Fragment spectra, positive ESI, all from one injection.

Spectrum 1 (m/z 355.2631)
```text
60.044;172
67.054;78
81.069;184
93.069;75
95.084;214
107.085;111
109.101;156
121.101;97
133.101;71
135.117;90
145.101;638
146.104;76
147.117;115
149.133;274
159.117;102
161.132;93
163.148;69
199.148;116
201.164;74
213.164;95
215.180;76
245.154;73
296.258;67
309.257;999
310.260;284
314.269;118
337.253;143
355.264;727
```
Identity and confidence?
Composition C24H35O2+; not identified further. Possibly formed in the source. (p = 1.00). RT = 4.7 min.
Assigned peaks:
  m/z 67.054 C5H7+
  m/z 81.069 C6H9+
  m/z 93.069 C7H9+
  m/z 95.084 C7H11+
  m/z 107.085 C8H11+
  m/z 109.101 C8H13+
  m/z 121.101 C9H13+
  m/z 133.101 C10H13+
  m/z 135.117 C10H15+
  m/z 145.101 C11H13+
  m/z 147.117 C11H15+
  m/z 149.133 C11H17+
  m/z 159.117 C12H15+ loss of C12H20O2
  m/z 161.132 C12H17+ loss of C12H18O2
  m/z 163.148 C12H19+ loss of C12H16O2
  m/z 199.148 C15H19+ loss of C9H16O2
  m/z 201.164 C15H21+ loss of C9H14O2
  m/z 213.164 C16H21+ loss of C8H14O2
  m/z 215.180 C16H23+ loss of C8H12O2
  m/z 245.154 C16H21O2+ loss of C8H14
  m/z 309.257 C23H33+ loss of CH2O2
  m/z 337.253 C24H33O+ loss of H2O
  m/z 355.264 C24H35O2+ (precursor)

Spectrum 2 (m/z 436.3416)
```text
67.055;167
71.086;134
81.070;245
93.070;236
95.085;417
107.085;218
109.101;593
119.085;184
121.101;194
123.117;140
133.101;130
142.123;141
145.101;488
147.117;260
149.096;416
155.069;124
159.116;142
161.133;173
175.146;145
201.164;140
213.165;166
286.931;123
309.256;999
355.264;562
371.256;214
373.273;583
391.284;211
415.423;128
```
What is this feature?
Composition C26H46NO4+; not identified further. (p = 0.98). RT = 4.7 min.
Assigned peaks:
  m/z 67.055 C5H7+
  m/z 71.086 C5H11+
  m/z 81.070 C6H9+
  m/z 93.070 C7H9+
  m/z 95.085 C7H11+
  m/z 107.085 C8H11+
  m/z 109.101 C8H13+
  m/z 119.085 C9H11+
  m/z 121.101 C9H13+
  m/z 123.117 C9H15+
  m/z 133.101 C10H13+
  m/z 145.101 C11H13+
  m/z 147.117 C11H15+
  m/z 149.096 C10H13O+
  m/z 155.069 C8H11O3+
  m/z 159.116 C12H15+
  m/z 161.133 C12H17+
  m/z 201.164 C15H21+
  m/z 213.165 C16H21+
  m/z 309.256 C23H33+ loss of C3H13NO4
  m/z 355.264 C24H35O2+ loss of C2H11NO2
  m/z 373.273 C24H37O3+ loss of C2H9NO
  m/z 391.284 C24H39O4+ loss of C2H7N

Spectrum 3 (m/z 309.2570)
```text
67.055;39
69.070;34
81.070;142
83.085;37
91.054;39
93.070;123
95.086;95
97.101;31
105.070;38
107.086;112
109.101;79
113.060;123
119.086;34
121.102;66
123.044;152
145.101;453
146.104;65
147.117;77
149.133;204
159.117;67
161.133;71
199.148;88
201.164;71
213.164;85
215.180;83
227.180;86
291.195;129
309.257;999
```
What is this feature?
Composition C23H33+; not identified further. Possibly formed in the source. (p = 0.93). RT = 4.7 min.
Assigned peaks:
  m/z 67.055 C5H7+
  m/z 69.070 C5H9+
  m/z 81.070 C6H9+
  m/z 83.085 C6H11+
  m/z 91.054 C7H7+
  m/z 93.070 C7H9+
  m/z 95.086 C7H11+
  m/z 97.101 C7H13+
  m/z 105.070 C8H9+
  m/z 107.086 C8H11+
  m/z 109.101 C8H13+
  m/z 119.086 C9H11+ loss of C14H22
  m/z 121.102 C9H13+ loss of C14H20
  m/z 145.101 C11H13+ loss of C12H20
  m/z 147.117 C11H15+ loss of C12H18
  m/z 149.133 C11H17+ loss of C12H16
  m/z 159.117 C12H15+ loss of C11H18
  m/z 161.133 C12H17+ loss of C11H16
  m/z 199.148 C15H19+ loss of C8H14
  m/z 201.164 C15H21+ loss of C8H12
  m/z 213.164 C16H21+ loss of C7H12
  m/z 215.180 C16H23+ loss of C7H10
  m/z 227.180 C17H23+ loss of C6H10
  m/z 309.257 C23H33+ (precursor)

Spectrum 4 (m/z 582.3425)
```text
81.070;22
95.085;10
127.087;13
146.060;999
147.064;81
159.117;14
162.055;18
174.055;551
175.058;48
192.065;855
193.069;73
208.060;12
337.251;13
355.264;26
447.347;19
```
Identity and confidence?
Composition C34H48NO7+; not identified further. Class: Steroids and steroid derivatives. (p = 0.98). RT = 4.7 min.
Assigned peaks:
  m/z 146.060 C9H8NO+
  m/z 174.055 C10H8NO2+
  m/z 192.065 C10H10NO3+

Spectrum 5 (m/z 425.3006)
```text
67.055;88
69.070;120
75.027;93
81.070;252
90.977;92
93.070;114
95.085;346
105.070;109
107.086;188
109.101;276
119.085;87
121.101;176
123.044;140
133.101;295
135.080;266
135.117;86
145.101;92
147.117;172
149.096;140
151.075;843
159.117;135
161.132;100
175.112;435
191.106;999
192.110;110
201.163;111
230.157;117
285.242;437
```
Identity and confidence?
Composition C28H41O3+; not identified further. (p = 0.99). RT = 4.8 min.
Assigned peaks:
  m/z 67.055 C5H7+
  m/z 69.070 C5H9+
  m/z 81.070 C6H9+
  m/z 93.070 C7H9+
  m/z 95.085 C7H11+
  m/z 105.070 C8H9+
  m/z 107.086 C8H11+
  m/z 109.101 C8H13+
  m/z 119.085 C9H11+
  m/z 121.101 C9H13+
  m/z 123.044 C7H7O2+
  m/z 133.101 C10H13+
  m/z 135.080 C9H11O+
  m/z 135.117 C10H15+
  m/z 145.101 C11H13+
  m/z 147.117 C11H15+
  m/z 149.096 C10H13O+
  m/z 151.075 C9H11O2+
  m/z 159.117 C12H15+
  m/z 161.132 C12H17+
  m/z 175.112 C12H15O+
  m/z 191.106 C12H15O2+
  m/z 201.163 C15H21+
  m/z 285.242 C17H33O3+ loss of C11H8

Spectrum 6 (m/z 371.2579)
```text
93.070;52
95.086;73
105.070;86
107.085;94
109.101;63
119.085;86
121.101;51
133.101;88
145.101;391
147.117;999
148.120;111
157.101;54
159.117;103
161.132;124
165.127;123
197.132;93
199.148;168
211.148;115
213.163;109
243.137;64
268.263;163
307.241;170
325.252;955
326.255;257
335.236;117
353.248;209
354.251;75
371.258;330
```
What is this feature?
Composition C24H35O3+; not identified further. Class: Steroids and steroid derivatives. (p = 1.00). RT = 4.8 min.
Assigned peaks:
  m/z 93.070 C7H9+
  m/z 95.086 C7H11+
  m/z 105.070 C8H9+
  m/z 107.085 C8H11+
  m/z 109.101 C8H13+
  m/z 119.085 C9H11+
  m/z 121.101 C9H13+
  m/z 133.101 C10H13+
  m/z 145.101 C11H13+
  m/z 147.117 C11H15+
  m/z 157.101 C12H13+
  m/z 159.117 C12H15+
  m/z 161.132 C12H17+
  m/z 165.127 C11H17O+
  m/z 197.132 C15H17+ loss of C9H18O3
  m/z 199.148 C15H19+ loss of C9H16O3
  m/z 211.148 C16H19+ loss of C8H16O3
  m/z 213.163 C16H21+ loss of C8H14O3
  m/z 243.137 C16H19O2+ loss of C8H16O
  m/z 307.241 C23H31+ loss of CH2O2 + H2O
  m/z 325.252 C23H33O+ loss of CH2O2
  m/z 335.236 C24H31O+ loss of 2 H2O
  m/z 353.248 C24H33O2+ loss of H2O
  m/z 371.258 C24H35O3+ (precursor)

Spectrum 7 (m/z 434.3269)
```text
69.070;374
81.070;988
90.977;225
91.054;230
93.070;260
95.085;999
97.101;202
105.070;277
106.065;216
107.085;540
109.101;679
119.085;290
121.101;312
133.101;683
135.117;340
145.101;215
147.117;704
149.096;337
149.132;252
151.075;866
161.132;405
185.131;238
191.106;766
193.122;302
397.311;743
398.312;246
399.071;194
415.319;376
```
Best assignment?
Composition C26H44NO4+; not identified further. (p = 1.00). RT = 4.8 min.
Assigned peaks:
  m/z 69.070 C5H9+
  m/z 81.070 C6H9+
  m/z 91.054 C7H7+
  m/z 93.070 C7H9+
  m/z 95.085 C7H11+
  m/z 97.101 C7H13+
  m/z 105.070 C8H9+
  m/z 107.085 C8H11+
  m/z 109.101 C8H13+
  m/z 119.085 C9H11+
  m/z 121.101 C9H13+
  m/z 133.101 C10H13+
  m/z 135.117 C10H15+
  m/z 145.101 C11H13+
  m/z 147.117 C11H15+
  m/z 149.096 C10H13O+
  m/z 149.132 C11H17+
  m/z 151.075 C9H11O2+
  m/z 161.132 C12H17+
  m/z 185.131 C14H17+
  m/z 191.106 C12H15O2+
  m/z 193.122 C12H17O2+

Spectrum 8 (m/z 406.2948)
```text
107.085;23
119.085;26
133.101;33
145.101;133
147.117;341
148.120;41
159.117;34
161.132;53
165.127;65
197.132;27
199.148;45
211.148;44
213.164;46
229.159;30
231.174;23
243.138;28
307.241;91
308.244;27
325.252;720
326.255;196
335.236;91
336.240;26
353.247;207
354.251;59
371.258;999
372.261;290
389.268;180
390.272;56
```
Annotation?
Ion C24H40NO4+, likely [M+NH4]+ of C24H36O4; structure open. (p = 0.98). RT = 4.8 min.
Assigned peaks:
  m/z 145.101 C11H13+
  m/z 147.117 C11H15+
  m/z 161.132 C12H17+
  m/z 165.127 C11H17O+
  m/z 199.148 C15H19+
  m/z 211.148 C16H19+ loss of C8H21NO4
  m/z 213.164 C16H21+ loss of C8H19NO4
  m/z 307.241 C23H31+ loss of CH9NO4
  m/z 325.252 C23H33O+ loss of CH7NO3
  m/z 335.236 C24H31O+ loss of H9NO3
  m/z 353.247 C24H33O2+ loss of 2 H2O + NH3
  m/z 371.258 C24H35O3+ loss of H2O + NH3
  m/z 389.268 C24H37O4+ loss of NH3
Candidates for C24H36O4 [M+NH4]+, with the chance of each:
  3,12-Diketocholanic acid, CC(CCC(=O)O)C1CCC2C3CCC4CC(=O)CCC4(C)C3CC(=O)C12C 0.45
  3,7-Diketocholanic acid, CC(CCC(=O)O)C1CCC2C3C(=O)CC4CC(=O)CCC4(C)C3CCC12C 0.07
  not listed 0.48

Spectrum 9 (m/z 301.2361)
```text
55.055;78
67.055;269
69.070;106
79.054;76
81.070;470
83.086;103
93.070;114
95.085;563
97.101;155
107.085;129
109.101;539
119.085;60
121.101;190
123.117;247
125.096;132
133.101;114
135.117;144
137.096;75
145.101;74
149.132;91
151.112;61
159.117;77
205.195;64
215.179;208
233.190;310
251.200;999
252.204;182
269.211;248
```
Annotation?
Ion C17H33O4+, likely [M+H]+ of C17H32O4; structure open. (p = 0.98). RT = 4.8 min.
Assigned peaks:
  m/z 55.055 C4H7+
  m/z 67.055 C5H7+
  m/z 69.070 C5H9+
  m/z 79.054 C6H7+
  m/z 81.070 C6H9+
  m/z 83.086 C6H11+
  m/z 93.070 C7H9+
  m/z 95.085 C7H11+
  m/z 97.101 C7H13+
  m/z 107.085 C8H11+ loss of C9H22O4
  m/z 109.101 C8H13+ loss of C9H20O4
  m/z 119.085 C9H11+ loss of C8H22O4
  m/z 121.101 C9H13+ loss of C8H20O4
  m/z 123.117 C9H15+ loss of C8H18O4
  m/z 125.096 C8H13O+ loss of C9H20O3
  m/z 133.101 C10H13+ loss of C7H20O4
  m/z 135.117 C10H15+ loss of C7H18O4
  m/z 137.096 C9H13O+ loss of C8H20O3
  m/z 145.101 C11H13+ loss of C6H20O4
  m/z 149.132 C11H17+ loss of C6H16O4
  m/z 151.112 C10H15O+ loss of C7H18O3
  m/z 159.117 C12H15+ loss of C5H18O4
  m/z 205.195 C15H25+ loss of C2H8O4
  m/z 215.179 C16H23+ loss of CH10O4
  m/z 233.190 C16H25O+ loss of CH8O3
  m/z 251.200 C16H27O2+ loss of CH6O2
  m/z 269.211 C16H29O3+ loss of CH4O
Candidates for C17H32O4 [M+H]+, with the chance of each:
  methyl 16-hydroxy-9-oxohexadecanoate, COC(=O)CCCCCCCC(=O)CCCCCCCO 0.49
  methyl 16-hydroxy-8-oxohexadecanoate, COC(=O)CCCCCCC(=O)CCCCCCCCO 0.05
  not listed 0.46

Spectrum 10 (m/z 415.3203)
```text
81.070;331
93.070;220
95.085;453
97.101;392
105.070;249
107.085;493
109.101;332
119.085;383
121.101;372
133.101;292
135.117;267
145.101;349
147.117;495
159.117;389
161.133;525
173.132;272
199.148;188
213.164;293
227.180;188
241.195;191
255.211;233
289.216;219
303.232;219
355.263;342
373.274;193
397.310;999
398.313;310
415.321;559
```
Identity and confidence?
Composition C27H43O3+; not identified further. Class: Steroids and steroid derivatives. (p = 1.00). RT = 4.8 min.
Assigned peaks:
  m/z 81.070 C6H9+
  m/z 93.070 C7H9+
  m/z 95.085 C7H11+
  m/z 97.101 C7H13+
  m/z 105.070 C8H9+
  m/z 107.085 C8H11+
  m/z 109.101 C8H13+
  m/z 119.085 C9H11+
  m/z 121.101 C9H13+
  m/z 133.101 C10H13+
  m/z 135.117 C10H15+
  m/z 145.101 C11H13+
  m/z 147.117 C11H15+
  m/z 159.117 C12H15+
  m/z 161.133 C12H17+
  m/z 173.132 C13H17+
  m/z 199.148 C15H19+
  m/z 213.164 C16H21+
  m/z 227.180 C17H23+ loss of C10H20O3
  m/z 241.195 C18H25+ loss of C9H18O3
  m/z 255.211 C19H27+ loss of C8H16O3
  m/z 289.216 C19H29O2+ loss of C8H14O
  m/z 303.232 C20H31O2+ loss of C7H12O
  m/z 355.263 C24H35O2+ loss of C3H8O
  m/z 373.274 C24H37O3+ loss of C3H6
  m/z 397.310 C27H41O2+ loss of H2O
  m/z 415.321 C27H43O3+ (precursor)

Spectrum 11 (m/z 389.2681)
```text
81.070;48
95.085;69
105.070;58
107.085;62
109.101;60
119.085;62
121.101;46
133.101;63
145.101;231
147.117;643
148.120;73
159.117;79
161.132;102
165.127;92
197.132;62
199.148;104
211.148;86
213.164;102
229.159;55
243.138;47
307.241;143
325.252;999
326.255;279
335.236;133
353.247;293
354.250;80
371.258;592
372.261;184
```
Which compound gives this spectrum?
Composition C24H37O4+; not identified further. (p = 1.00). RT = 4.8 min.
Assigned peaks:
  m/z 81.070 C6H9+
  m/z 95.085 C7H11+
  m/z 105.070 C8H9+
  m/z 107.085 C8H11+
  m/z 109.101 C8H13+
  m/z 119.085 C9H11+
  m/z 121.101 C9H13+
  m/z 133.101 C10H13+
  m/z 145.101 C11H13+
  m/z 147.117 C11H15+
  m/z 159.117 C12H15+
  m/z 161.132 C12H17+
  m/z 165.127 C11H17O+
  m/z 197.132 C15H17+ loss of C9H20O4
  m/z 199.148 C15H19+ loss of C9H18O4
  m/z 211.148 C16H19+ loss of C8H18O4
  m/z 213.164 C16H21+ loss of C8H16O4
  m/z 229.159 C16H21O+ loss of C8H16O3
  m/z 243.138 C16H19O2+ loss of C8H18O2
  m/z 307.241 C23H31+ loss of CH6O4
  m/z 325.252 C23H33O+ loss of CH2O2 + H2O
  m/z 335.236 C24H31O+ loss of 3 H2O
  m/z 353.247 C24H33O2+ loss of 2 H2O
  m/z 371.258 C24H35O3+ loss of H2O

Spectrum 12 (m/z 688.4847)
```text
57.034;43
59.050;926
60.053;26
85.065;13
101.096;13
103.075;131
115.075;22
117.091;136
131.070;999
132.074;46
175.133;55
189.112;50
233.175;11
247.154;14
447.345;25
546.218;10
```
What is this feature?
Ion C33H70NO13+, likely [M+NH4]+ of C33H66O13; structure open. (p = 0.96). RT = 4.8 min.
Assigned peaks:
  m/z 57.034 C3H5O+
  m/z 59.050 C3H7O+
  m/z 103.075 C5H11O2+
  m/z 117.091 C6H13O2+
  m/z 131.070 C6H11O3+
  m/z 175.133 C9H19O3+
  m/z 189.112 C9H17O4+
Candidates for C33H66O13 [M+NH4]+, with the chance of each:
  CC(O)COC(C)COC(C)COC(C)COC(C)COC(C)COC(C)COC(C)COC(C)COC(C)COC(C)C(=O)O (in silico) 0.10
  CC(O)COC(C)COC(C)COC(C)COC(C)COC(C)COC(C)COC(C)COC(C)COC(C)COCCC(=O)O 0.08
  not listed 0.82

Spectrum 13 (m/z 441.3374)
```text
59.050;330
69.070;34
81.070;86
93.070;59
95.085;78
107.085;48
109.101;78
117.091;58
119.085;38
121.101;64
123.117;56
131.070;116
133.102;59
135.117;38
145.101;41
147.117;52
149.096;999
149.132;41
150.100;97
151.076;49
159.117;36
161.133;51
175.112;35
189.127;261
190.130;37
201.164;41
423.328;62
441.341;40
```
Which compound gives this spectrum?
Composition C29H45O3+; not identified further. (p = 1.00). RT = 4.8 min.
Assigned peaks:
  m/z 59.050 C3H7O+
  m/z 81.070 C6H9+
  m/z 93.070 C7H9+
  m/z 95.085 C7H11+
  m/z 107.085 C8H11+
  m/z 109.101 C8H13+
  m/z 117.091 C6H13O2+
  m/z 121.101 C9H13+
  m/z 123.117 C9H15+
  m/z 131.070 C6H11O3+
  m/z 133.102 C10H13+
  m/z 145.101 C11H13+
  m/z 147.117 C11H15+
  m/z 149.096 C10H13O+
  m/z 149.132 C11H17+
  m/z 151.076 C9H11O2+
  m/z 161.133 C12H17+
  m/z 189.127 C13H17O+
  m/z 201.164 C15H21+
  m/z 423.328 C29H43O2+ loss of H2O
  m/z 441.341 C29H45O3+ (precursor)

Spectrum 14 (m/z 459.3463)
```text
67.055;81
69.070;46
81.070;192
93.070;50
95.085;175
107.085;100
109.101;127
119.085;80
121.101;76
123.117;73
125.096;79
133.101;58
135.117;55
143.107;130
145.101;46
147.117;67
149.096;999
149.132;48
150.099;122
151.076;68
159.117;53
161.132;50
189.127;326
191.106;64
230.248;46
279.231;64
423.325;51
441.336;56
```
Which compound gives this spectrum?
Composition C29H47O4+; not identified further. (p = 0.99). RT = 4.8 min.
Assigned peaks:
  m/z 67.055 C5H7+
  m/z 69.070 C5H9+
  m/z 81.070 C6H9+
  m/z 93.070 C7H9+
  m/z 95.085 C7H11+
  m/z 107.085 C8H11+
  m/z 109.101 C8H13+
  m/z 119.085 C9H11+
  m/z 121.101 C9H13+
  m/z 123.117 C9H15+
  m/z 125.096 C8H13O+
  m/z 133.101 C10H13+
  m/z 135.117 C10H15+
  m/z 143.107 C8H15O2+
  m/z 145.101 C11H13+
  m/z 147.117 C11H15+
  m/z 149.096 C10H13O+
  m/z 149.132 C11H17+
  m/z 151.076 C9H11O2+
  m/z 159.117 C12H15+
  m/z 161.132 C12H17+
  m/z 189.127 C13H17O+
  m/z 191.106 C12H15O2+
  m/z 279.231 C18H31O2+ loss of C11H16O2
  m/z 423.325 C29H43O2+ loss of 2 H2O
  m/z 441.336 C29H45O3+ loss of H2O

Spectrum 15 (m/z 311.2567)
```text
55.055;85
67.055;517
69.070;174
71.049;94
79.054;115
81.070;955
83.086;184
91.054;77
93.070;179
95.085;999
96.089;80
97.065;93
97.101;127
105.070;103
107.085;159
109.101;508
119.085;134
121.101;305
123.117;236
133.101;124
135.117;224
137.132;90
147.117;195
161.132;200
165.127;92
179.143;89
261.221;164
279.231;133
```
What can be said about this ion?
Composition C19H35O3+; not identified further. Class: Fatty Acyls. (p = 1.00). RT = 4.9 min.
Assigned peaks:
  m/z 55.055 C4H7+
  m/z 67.055 C5H7+
  m/z 69.070 C5H9+
  m/z 71.049 C4H7O+
  m/z 79.054 C6H7+
  m/z 81.070 C6H9+
  m/z 83.086 C6H11+
  m/z 91.054 C7H7+
  m/z 93.070 C7H9+
  m/z 95.085 C7H11+
  m/z 97.065 C6H9O+
  m/z 97.101 C7H13+
  m/z 105.070 C8H9+
  m/z 107.085 C8H11+
  m/z 109.101 C8H13+
  m/z 119.085 C9H11+ loss of C10H24O3
  m/z 121.101 C9H13+ loss of C10H22O3
  m/z 123.117 C9H15+ loss of C10H20O3
  m/z 133.101 C10H13+ loss of C9H22O3
  m/z 135.117 C10H15+ loss of C9H20O3
  m/z 137.132 C10H17+ loss of C9H18O3
  m/z 147.117 C11H15+ loss of C8H20O3
  m/z 161.132 C12H17+ loss of C7H18O3
  m/z 165.127 C11H17O+ loss of C8H18O2
  m/z 179.143 C12H19O+ loss of C7H16O2
  m/z 261.221 C18H29O+ loss of CH6O2
  m/z 279.231 C18H31O2+ loss of CH4O

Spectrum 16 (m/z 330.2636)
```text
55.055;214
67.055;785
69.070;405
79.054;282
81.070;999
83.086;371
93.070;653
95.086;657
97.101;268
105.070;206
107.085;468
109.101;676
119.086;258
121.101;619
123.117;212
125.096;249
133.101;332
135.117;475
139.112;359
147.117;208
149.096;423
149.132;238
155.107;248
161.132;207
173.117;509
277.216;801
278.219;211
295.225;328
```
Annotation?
Ion C18H36NO4+, likely [M+NH4]+ of C18H32O4; structure open. (p = 0.98). RT = 4.9 min.
Assigned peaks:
  m/z 55.055 C4H7+
  m/z 67.055 C5H7+
  m/z 69.070 C5H9+
  m/z 79.054 C6H7+
  m/z 81.070 C6H9+
  m/z 83.086 C6H11+
  m/z 93.070 C7H9+
  m/z 95.086 C7H11+
  m/z 97.101 C7H13+
  m/z 105.070 C8H9+
  m/z 107.085 C8H11+
  m/z 109.101 C8H13+
  m/z 119.086 C9H11+
  m/z 121.101 C9H13+
  m/z 123.117 C9H15+
  m/z 125.096 C8H13O+
  m/z 133.101 C10H13+ loss of C8H23NO4
  m/z 135.117 C10H15+ loss of C8H21NO4
  m/z 139.112 C9H15O+ loss of C9H21NO3
  m/z 147.117 C11H15+ loss of C7H21NO4
  m/z 149.096 C10H13O+ loss of C8H23NO3
  m/z 149.132 C11H17+ loss of C7H19NO4
  m/z 155.107 C9H15O2+ loss of C9H21NO2
  m/z 161.132 C12H17+ loss of C6H19NO4
  m/z 173.117 C9H17O3+ loss of C9H19NO
  m/z 277.216 C18H29O2+ loss of 2 H2O + NH3
  m/z 295.225 C18H31O3+ loss of H2O + NH3

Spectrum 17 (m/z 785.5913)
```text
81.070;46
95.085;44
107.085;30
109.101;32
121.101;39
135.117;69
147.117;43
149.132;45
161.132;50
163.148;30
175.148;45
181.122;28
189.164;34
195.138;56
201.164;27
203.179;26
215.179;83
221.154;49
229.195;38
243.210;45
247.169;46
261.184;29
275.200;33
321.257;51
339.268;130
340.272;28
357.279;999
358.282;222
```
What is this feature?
Composition C48H81O8+; not identified further. (p = 1.00). RT = 4.9 min.
Assigned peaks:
  m/z 81.070 C6H9+
  m/z 95.085 C7H11+
  m/z 135.117 C10H15+
  m/z 147.117 C11H15+
  m/z 149.132 C11H17+
  m/z 161.132 C12H17+
  m/z 175.148 C13H19+
  m/z 195.138 C12H19O2+
  m/z 215.179 C16H23+
  m/z 221.154 C14H21O2+
  m/z 243.210 C18H27+
  m/z 247.169 C16H23O2+
  m/z 321.257 C24H33+
  m/z 339.268 C24H35O+
  m/z 357.279 C24H37O2+
Candidates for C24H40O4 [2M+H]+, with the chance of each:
  Hyodeoxycholic acid, CC(CCC(=O)O)C1CCC2C3CC(O)C4CC(O)CCC4(C)C3CCC12C 0.30
  ChenoDeoxyCholic acid, CC(CCC(=O)O)C1CCC2C3C(O)CC4CC(O)CCC4(C)C3CCC12C 0.12
  CC(CCC(=O)O)C1CCC2C3CCC4CC(O)CCC4(C)C3C(O)CC12C 0.04
  not listed 0.54

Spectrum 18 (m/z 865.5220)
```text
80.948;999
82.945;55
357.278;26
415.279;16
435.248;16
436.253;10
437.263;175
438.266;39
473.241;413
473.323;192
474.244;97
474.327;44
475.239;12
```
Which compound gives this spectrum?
Not annotated. RT = 5.0 min

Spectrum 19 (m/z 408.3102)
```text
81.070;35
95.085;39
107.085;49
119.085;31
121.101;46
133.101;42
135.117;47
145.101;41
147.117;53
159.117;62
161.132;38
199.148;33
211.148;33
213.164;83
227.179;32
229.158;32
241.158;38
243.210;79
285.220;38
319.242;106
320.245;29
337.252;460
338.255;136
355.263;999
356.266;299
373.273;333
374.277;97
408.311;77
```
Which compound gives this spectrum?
Composition C24H42NO4+; not identified further. Class: Steroids and steroid derivatives. (p = 1.00). RT = 5.0 min.
Assigned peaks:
  m/z 107.085 C8H11+
  m/z 121.101 C9H13+
  m/z 133.101 C10H13+
  m/z 135.117 C10H15+
  m/z 145.101 C11H13+
  m/z 147.117 C11H15+
  m/z 159.117 C12H15+
  m/z 213.164 C16H21+ loss of C8H21NO4
  m/z 243.210 C18H27+ loss of C6H15NO4
  m/z 319.242 C24H31+ loss of H11NO4
  m/z 337.252 C24H33O+ loss of H9NO3
  m/z 355.263 C24H35O2+ loss of 2 H2O + NH3
  m/z 373.273 C24H37O3+ loss of H2O + NH3
  m/z 408.311 C24H42NO4+ (precursor)

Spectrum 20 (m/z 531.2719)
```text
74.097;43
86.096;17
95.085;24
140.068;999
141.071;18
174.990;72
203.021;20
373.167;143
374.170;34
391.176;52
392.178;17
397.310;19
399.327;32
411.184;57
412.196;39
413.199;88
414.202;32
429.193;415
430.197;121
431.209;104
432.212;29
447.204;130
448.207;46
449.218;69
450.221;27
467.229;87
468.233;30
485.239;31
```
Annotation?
No confident match or formula. RT = 5.0 min

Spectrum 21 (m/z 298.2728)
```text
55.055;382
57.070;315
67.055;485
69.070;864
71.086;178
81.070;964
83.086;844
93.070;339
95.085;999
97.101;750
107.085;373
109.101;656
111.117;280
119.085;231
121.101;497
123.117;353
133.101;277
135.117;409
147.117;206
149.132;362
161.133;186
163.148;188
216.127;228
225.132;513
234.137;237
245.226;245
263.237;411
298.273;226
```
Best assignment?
Composition C18H36NO2+; not identified further. (p = 1.00). RT = 5.0 min.
Assigned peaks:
  m/z 55.055 C4H7+
  m/z 57.070 C4H9+
  m/z 67.055 C5H7+
  m/z 69.070 C5H9+
  m/z 71.086 C5H11+
  m/z 81.070 C6H9+
  m/z 83.086 C6H11+
  m/z 93.070 C7H9+
  m/z 95.085 C7H11+
  m/z 97.101 C7H13+
  m/z 107.085 C8H11+ loss of C10H25NO2
  m/z 109.101 C8H13+ loss of C10H23NO2
  m/z 111.117 C8H15+ loss of C10H21NO2
  m/z 119.085 C9H11+ loss of C9H25NO2
  m/z 121.101 C9H13+ loss of C9H23NO2
  m/z 123.117 C9H15+ loss of C9H21NO2
  m/z 133.101 C10H13+ loss of C8H23NO2
  m/z 135.117 C10H15+ loss of C8H21NO2
  m/z 147.117 C11H15+ loss of C7H21NO2
  m/z 149.132 C11H17+ loss of C7H19NO2
  m/z 161.133 C12H17+ loss of C6H19NO2
  m/z 163.148 C12H19+ loss of C6H17NO2
  m/z 245.226 C18H29+ loss of 2 H2O + NH3
  m/z 263.237 C18H31O+ loss of H2O + NH3
  m/z 298.273 C18H36NO2+ (precursor)

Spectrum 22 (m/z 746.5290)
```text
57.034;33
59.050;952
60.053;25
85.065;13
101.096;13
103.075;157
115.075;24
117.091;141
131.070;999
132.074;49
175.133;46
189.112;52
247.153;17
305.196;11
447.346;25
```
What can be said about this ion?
Ion C36H76NO14+, likely [M+NH4]+ of C36H72O14; structure open. (p = 0.94). RT = 5.0 min.
Assigned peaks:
  m/z 59.050 C3H7O+
  m/z 103.075 C5H11O2+
  m/z 117.091 C6H13O2+
  m/z 131.070 C6H11O3+
  m/z 175.133 C9H19O3+
  m/z 189.112 C9H17O4+
Candidates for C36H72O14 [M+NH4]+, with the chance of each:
  CC(O)COC(C)COC(C)COC(C)COC(C)COC(C)COC(C)COC(C)COC(C)COC(C)COC(C)COCCC(=O)O 0.16
  not listed 0.84

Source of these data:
Species: Mus musculus
Acquired on: Q Exactive
Study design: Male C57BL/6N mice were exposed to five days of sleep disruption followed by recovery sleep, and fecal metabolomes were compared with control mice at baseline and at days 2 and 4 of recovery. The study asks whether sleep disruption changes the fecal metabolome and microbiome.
Method: C18 UHPLC, Q Exactive, positive mode
Strain: C57BL/6N
Material: feces
Data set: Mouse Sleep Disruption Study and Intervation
